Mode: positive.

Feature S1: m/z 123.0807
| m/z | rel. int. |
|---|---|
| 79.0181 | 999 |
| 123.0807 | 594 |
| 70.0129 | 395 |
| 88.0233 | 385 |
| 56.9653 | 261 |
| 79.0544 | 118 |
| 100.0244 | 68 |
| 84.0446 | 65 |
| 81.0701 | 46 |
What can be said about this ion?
C8H11O+; most likely C8H10O as [M+H]+. No structure assigned. Observed at 2.9 min.
Peak assignments: 79.0181 = C5H3O+; 79.0544 = C6H7+; 81.0701 = C6H9+; 123.0807 = C8H11O+ precursor

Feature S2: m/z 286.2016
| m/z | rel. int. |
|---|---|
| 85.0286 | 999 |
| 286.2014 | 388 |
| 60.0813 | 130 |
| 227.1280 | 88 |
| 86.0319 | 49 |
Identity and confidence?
Composition C15H28NO4+; not identified further. Class: Fatty Acyls. Observed at 3.3 min.
Peak assignments: 60.0813 = C3H10N+; 85.0286 = C4H5O2+; 227.1280 = C12H19O4+; 286.2014 = C15H28NO4+ precursor

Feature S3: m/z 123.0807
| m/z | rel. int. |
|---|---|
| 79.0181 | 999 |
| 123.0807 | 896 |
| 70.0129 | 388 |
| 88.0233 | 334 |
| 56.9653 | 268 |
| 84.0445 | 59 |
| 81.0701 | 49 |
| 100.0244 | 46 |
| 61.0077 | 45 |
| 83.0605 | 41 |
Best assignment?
Composition C8H11O+; not identified further. May be an in-source fragment. Observed at 3.4 min.
Peak assignments: 79.0181 = C5H3O+; 81.0701 = C6H9+; 123.0807 = C8H11O+ precursor

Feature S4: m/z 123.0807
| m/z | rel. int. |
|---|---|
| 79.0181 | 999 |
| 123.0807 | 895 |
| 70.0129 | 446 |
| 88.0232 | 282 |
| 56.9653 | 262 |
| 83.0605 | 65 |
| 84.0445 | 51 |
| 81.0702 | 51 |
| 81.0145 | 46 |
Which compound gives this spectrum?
C8H11O+; most likely C8H10O as [M+H]+. No structure assigned. Observed at 3.5 min.
Peak assignments: 79.0181 = C5H3O+; 81.0702 = C6H9+; 123.0807 = C8H11O+ precursor

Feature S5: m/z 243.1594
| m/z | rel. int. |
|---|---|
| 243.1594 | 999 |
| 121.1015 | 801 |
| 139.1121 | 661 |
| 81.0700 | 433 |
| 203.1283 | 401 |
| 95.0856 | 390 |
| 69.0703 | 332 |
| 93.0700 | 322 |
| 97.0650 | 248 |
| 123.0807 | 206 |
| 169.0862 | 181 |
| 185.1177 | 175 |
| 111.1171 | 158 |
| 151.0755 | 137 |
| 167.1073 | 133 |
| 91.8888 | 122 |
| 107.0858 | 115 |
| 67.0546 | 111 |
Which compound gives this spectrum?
Composition C13H23O4+; not identified further. Observed at 3.6 min.
Peak assignments: 67.0546 = C5H7+; 69.0703 = C5H9+; 81.0700 = C6H9+; 93.0700 = C7H9+; 95.0856 = C7H11+; 97.0650 = C6H9O+; 107.0858 = C8H11+; 111.1171 = C8H15+; 121.1015 = C9H13+; 123.0807 = C8H11O+; 139.1121 = C9H15O+; 167.1073 = C10H15O2+; 169.0862 = C9H13O3+; 185.1177 = C10H17O3+; 203.1283 = C10H19O4+; 243.1594 = C13H23O4+ precursor

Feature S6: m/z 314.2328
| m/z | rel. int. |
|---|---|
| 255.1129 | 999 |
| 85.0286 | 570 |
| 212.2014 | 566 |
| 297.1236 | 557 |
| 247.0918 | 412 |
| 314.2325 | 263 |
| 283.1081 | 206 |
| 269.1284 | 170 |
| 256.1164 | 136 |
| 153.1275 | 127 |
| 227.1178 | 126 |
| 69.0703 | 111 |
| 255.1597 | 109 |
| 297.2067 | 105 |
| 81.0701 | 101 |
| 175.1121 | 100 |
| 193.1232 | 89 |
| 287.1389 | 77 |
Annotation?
[M+H]+ of CAR 10:1, C17H31NO4 (rule-based lipid annotation). Observed at 3.7 min.
Peak assignments: 69.0703 = C5H9+; 81.0701 = C6H9+; 85.0286 = C4H5O2+; 153.1275 = C10H17O+; 212.2014 = C13H26NO+; 255.1597 = C14H23O4+; 297.2067 = C17H29O4+; 314.2325 = C17H32NO4+ precursor

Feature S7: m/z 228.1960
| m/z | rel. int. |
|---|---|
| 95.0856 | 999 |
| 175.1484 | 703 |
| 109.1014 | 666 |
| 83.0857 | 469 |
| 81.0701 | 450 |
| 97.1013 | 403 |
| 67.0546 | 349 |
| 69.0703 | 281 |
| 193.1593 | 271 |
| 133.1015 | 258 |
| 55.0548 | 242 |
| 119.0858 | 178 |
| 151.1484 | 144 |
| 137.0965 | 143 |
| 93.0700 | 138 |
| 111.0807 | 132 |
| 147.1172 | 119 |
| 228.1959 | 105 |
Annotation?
Composition C13H26NO2+; not identified further. Class: Fatty Acyls. Observed at 4.0 min.
Peak assignments: 55.0548 = C4H7+; 67.0546 = C5H7+; 69.0703 = C5H9+; 81.0701 = C6H9+; 83.0857 = C6H11+; 93.0700 = C7H9+; 95.0856 = C7H11+; 97.1013 = C7H13+; 109.1014 = C8H13+; 111.0807 = C7H11O+; 119.0858 = C9H11+; 133.1015 = C10H13+; 147.1172 = C11H15+; 151.1484 = C11H19+; 175.1484 = C13H19+; 193.1593 = C13H21O+; 228.1959 = C13H26NO2+ precursor

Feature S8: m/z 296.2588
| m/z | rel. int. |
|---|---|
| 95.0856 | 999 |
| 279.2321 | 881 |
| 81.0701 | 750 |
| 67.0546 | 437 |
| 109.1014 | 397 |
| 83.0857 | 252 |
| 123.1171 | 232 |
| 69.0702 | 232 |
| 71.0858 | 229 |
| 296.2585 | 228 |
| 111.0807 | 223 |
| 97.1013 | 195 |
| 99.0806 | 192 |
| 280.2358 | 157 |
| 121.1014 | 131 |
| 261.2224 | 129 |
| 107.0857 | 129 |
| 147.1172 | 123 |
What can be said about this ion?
Composition C18H34NO2+; not identified further. Observed at 5.2 min.
Peak assignments: 67.0546 = C5H7+; 69.0702 = C5H9+; 71.0858 = C5H11+; 81.0701 = C6H9+; 83.0857 = C6H11+; 95.0856 = C7H11+; 97.1013 = C7H13+; 99.0806 = C6H11O+; 107.0857 = C8H11+; 109.1014 = C8H13+; 111.0807 = C7H11O+; 121.1014 = C9H13+; 123.1171 = C9H15+; 147.1172 = C11H15+; 261.2224 = C18H29O+; 279.2321 = C18H31O2+; 296.2585 = C18H34NO2+ precursor

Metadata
Species: Homo sapiens
Mass spectrometer: Q Exactive
Study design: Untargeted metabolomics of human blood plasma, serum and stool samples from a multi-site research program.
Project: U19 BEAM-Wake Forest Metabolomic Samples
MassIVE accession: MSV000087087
